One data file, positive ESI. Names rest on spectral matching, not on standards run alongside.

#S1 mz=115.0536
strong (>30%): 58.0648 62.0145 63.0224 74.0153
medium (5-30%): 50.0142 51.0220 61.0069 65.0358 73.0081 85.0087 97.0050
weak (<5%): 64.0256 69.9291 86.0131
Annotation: Ion formula C9H7+; adduct and structure open. May be an in-source fragment. RT = 1.1 min.
Peaks:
  63.0224 = C5H3+ (C4H4 lost)
  51.0220 = C4H3+ (C5H4 lost)

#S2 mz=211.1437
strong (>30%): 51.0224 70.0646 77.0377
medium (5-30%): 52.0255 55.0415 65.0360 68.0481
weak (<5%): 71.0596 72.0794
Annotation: Likely formula C11H18N2O2 ([M+H]+, ion C11H19N2O2+). RT = 1.2 min.
Ranked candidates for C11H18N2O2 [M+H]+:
  50% Cyclo(proline-leucine), CC(C)CC1NC(=O)C2CCCN2C1=O
  50% none of these
Peaks:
  77.0377 = C6H5+
  72.0794 = C4H10N+
  71.0596 = C3H7N2+
  70.0646 = C4H8N+
  68.0481 = C4H6N+
  51.0224 = C4H3+

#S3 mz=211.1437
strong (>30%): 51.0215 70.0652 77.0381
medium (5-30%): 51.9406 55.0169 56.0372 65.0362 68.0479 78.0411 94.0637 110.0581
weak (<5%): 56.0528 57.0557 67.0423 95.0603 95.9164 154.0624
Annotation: Likely formula C11H18N2O2 ([M+H]+, ion C11H19N2O2+). RT = 1.2 min.
Ranked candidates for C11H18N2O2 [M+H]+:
  50% Cyclo(proline-leucine), CC(C)CC1NC(=O)C2CCCN2C1=O
  50% none of these
Peaks:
  110.0581 = C6H8NO+
  95.0603 = C5H7N2+
  94.0637 = C6H8N+
  77.0381 = C6H5+
  70.0652 = C4H8N+
  68.0479 = C4H6N+
  55.0169 = C3H3O+
  51.0215 = C4H3+

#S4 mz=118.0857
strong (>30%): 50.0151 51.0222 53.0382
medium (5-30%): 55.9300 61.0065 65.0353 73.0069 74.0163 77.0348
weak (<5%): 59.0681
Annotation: Ion formula C5H12NO2+; adduct and structure open. RT = 1.2 min.
Peaks:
  53.0382 = C4H5+ (CH7NO2 lost)
  51.0222 = C4H3+ (CH9NO2 lost)

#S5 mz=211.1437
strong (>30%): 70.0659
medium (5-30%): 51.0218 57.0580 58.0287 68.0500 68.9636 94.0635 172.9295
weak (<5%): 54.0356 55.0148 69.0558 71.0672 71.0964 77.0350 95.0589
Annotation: Likely formula C11H18N2O2 ([M+H]+, ion C11H19N2O2+). Likely class: Carboxylic acids and derivatives. RT = 1.2 min.
Ranked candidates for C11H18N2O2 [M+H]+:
  50% Cyclo(proline-leucine), CC(C)CC1NC(=O)C2CCCN2C1=O
  50% none of these
Peaks:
  94.0635 = C6H8N+
  70.0659 = C4H8N+
  68.0500 = C4H6N+
  58.0287 = C2H4NO+
  51.0218 = C4H3+

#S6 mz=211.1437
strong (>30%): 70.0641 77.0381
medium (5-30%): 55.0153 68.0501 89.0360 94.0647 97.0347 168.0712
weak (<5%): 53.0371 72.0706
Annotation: Likely formula C11H18N2O2 ([M+H]+, ion C11H19N2O2+). Likely class: Carboxylic acids and derivatives. RT = 1.2 min.
Ranked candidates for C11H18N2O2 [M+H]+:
  50% Cyclo(proline-leucine), CC(C)CC1NC(=O)C2CCCN2C1=O
  50% none of these
Peaks:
  94.0647 = C6H8N+
  77.0381 = C6H5+
  70.0641 = C4H8N+
  68.0501 = C4H6N+

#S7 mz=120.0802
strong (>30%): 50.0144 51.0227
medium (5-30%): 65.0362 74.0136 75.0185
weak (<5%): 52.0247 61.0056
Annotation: Ion formula C8H10N+; adduct and structure open. RT = 1.3 min.
Peaks:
  51.0227 = C4H3+ (C4H7N lost)

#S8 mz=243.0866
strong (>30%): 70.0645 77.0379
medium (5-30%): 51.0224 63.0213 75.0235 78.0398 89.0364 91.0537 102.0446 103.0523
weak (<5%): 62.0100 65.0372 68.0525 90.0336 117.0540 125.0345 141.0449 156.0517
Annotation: C12H10N4O2, [M+H]+: lumichrome or an isomer (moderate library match). c1c(C)c(C)cc2nc3nc(O)nc(O)c3nc12. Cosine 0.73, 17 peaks. RT = 1.3 min.
Peaks:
  103.0523 = C8H7+
  91.0537 = C7H7+
  90.0336 = C6H4N+
  77.0379 = C6H5+
  65.0372 = C5H5+
  63.0213 = C5H3+
  51.0224 = C4H3+

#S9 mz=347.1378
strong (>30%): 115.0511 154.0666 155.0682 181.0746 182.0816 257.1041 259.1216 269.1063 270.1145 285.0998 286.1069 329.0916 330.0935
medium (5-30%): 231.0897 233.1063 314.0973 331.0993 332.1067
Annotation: Not annotated. RT = 1.3 min

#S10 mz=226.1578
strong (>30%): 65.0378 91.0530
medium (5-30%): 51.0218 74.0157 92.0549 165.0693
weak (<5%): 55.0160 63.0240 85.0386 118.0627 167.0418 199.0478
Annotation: Ion formula C16H20N+; adduct and structure open. RT = 1.3 min.
Peaks:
  91.0530 = C7H7+
  65.0378 = C5H5+
  51.0218 = C4H3+

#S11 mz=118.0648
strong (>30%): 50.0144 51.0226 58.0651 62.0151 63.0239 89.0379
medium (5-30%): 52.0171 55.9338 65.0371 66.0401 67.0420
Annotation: Ion formula C8H8N+; adduct and structure open. RT = 1.4 min.
Peaks:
  89.0379 = C7H5+ (CH3N lost)
  65.0371 = C5H5+ (C3H3N lost)
  63.0239 = C5H3+ (C3H5N lost)
  51.0226 = C4H3+ (C4H5N lost)

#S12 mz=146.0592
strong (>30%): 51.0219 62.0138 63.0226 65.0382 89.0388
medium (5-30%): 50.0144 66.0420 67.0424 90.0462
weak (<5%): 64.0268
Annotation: Ion formula C9H8NO+; adduct and structure open. RT = 1.4 min.
Peaks:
  89.0388 = C7H5+ (C2H3NO lost)
  65.0382 = C5H5+ (C4H3NO lost)
  63.0226 = C5H3+ (C4H5NO lost)
  51.0219 = C4H3+ (C5H5NO lost)

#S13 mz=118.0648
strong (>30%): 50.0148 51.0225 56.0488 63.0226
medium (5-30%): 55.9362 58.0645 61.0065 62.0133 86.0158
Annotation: Ion formula C8H8N+; adduct and structure open. RT = 1.4 min.
Peaks:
  63.0226 = C5H3+ (C3H5N lost)
  51.0225 = C4H3+ (C4H5N lost)

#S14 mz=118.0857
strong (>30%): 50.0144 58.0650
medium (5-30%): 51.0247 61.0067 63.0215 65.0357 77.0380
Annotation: Ion formula C5H12NO2+; adduct and structure open. RT = 1.5 min.
Peaks:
  58.0650 = C3H8N+ (C2H4O2 lost)

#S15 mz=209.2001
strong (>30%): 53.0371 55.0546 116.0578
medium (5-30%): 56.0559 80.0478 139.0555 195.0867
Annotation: Ion formula C13H25N2+; adduct and structure open. RT = 1.5 min.
Ranked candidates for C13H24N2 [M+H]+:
  14% N,N'-dicyclohexylmethanimidamide, C(=NC1CCCCC1)NC1CCCCC1
  86% none of these
Peaks:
  80.0478 = C5H6N+
  55.0546 = C4H7+
  53.0371 = C4H5+

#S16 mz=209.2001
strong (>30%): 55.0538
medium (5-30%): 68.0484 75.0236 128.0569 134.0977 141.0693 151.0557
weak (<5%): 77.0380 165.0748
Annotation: Ion formula C13H25N2+; adduct and structure open. RT = 1.5 min.
Peaks:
  77.0380 = C6H5+
  68.0484 = C4H6N+
  55.0538 = C4H7+

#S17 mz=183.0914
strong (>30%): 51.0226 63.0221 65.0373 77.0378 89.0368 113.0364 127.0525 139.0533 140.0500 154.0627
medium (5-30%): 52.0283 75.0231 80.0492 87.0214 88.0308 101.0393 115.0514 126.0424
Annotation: Likely formula C12H10N2 ([M+H]+, ion C12H11N2+). RT = 1.7 min.
Ranked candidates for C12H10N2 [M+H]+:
  7% 5,10-dihydrophenazine, c1ccc2c(c1)Nc1ccccc1N2
  5% 9H-carbazol-3-amine, Nc1ccc2[nH]c3ccccc3c2c1
  88% none of these
Peaks:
  140.0500 = C10H6N+ (C2H5N lost)
  139.0533 = C11H7+ (CH4N2 lost)
  127.0525 = C10H7+ (C2H4N2 lost)
  101.0393 = C8H5+ (C4H6N2 lost)
  89.0368 = C7H5+ (C5H6N2 lost)
  80.0492 = C5H6N+
  77.0378 = C6H5+
  65.0373 = C5H5+
  63.0221 = C5H3+
  51.0226 = C4H3+

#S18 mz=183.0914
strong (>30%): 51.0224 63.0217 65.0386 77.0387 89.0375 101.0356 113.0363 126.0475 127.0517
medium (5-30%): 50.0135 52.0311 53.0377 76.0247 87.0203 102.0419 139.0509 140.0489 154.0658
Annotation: Likely formula C12H10N2 ([M+H]+, ion C12H11N2+). RT = 1.7 min.
Ranked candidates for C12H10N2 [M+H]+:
  7% 5,10-dihydrophenazine, c1ccc2c(c1)Nc1ccccc1N2
  5% 9H-carbazol-3-amine, Nc1ccc2[nH]c3ccccc3c2c1
  88% none of these
Peaks:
  154.0658 = C11H8N+ (CH3N lost)
  140.0489 = C10H6N+ (C2H5N lost)
  89.0375 = C7H5+ (C5H6N2 lost)
  77.0387 = C6H5+
  65.0386 = C5H5+
  63.0217 = C5H3+
  53.0377 = C4H5+
  51.0224 = C4H3+

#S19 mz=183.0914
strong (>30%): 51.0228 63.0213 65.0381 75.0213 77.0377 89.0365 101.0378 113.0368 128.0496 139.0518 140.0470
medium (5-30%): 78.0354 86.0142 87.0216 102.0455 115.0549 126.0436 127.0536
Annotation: Likely formula C12H10N2 ([M+H]+, ion C12H11N2+). RT = 1.7 min.
Ranked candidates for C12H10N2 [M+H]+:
  7% 5,10-dihydrophenazine, c1ccc2c(c1)Nc1ccccc1N2
  5% 9H-carbazol-3-amine, Nc1ccc2[nH]c3ccccc3c2c1
  88% none of these
Peaks:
  128.0496 = C9H6N+ (C3H5N lost)
  127.0536 = C10H7+ (C2H4N2 lost)
  115.0549 = C9H7+ (C3H4N2 lost)
  113.0368 = C9H5+ (C3H6N2 lost)
  101.0378 = C8H5+ (C4H6N2 lost)
  77.0377 = C6H5+
  65.0381 = C5H5+
  63.0213 = C5H3+
  51.0228 = C4H3+

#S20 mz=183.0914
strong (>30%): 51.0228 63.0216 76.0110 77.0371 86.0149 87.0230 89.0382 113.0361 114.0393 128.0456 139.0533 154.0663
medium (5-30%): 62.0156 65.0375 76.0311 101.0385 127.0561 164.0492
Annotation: Likely formula C12H10N2 ([M+H]+, ion C12H11N2+). RT = 1.7 min.
Peaks:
  154.0663 = C11H8N+ (CH3N lost)
  139.0533 = C11H7+ (CH4N2 lost)
  101.0385 = C8H5+ (C4H6N2 lost)
  89.0382 = C7H5+ (C5H6N2 lost)
  77.0371 = C6H5+
  65.0375 = C5H5+
  63.0216 = C5H3+
  51.0228 = C4H3+

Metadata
Species: Antarctic bacteria
Instrument: Agilent QTOF
Data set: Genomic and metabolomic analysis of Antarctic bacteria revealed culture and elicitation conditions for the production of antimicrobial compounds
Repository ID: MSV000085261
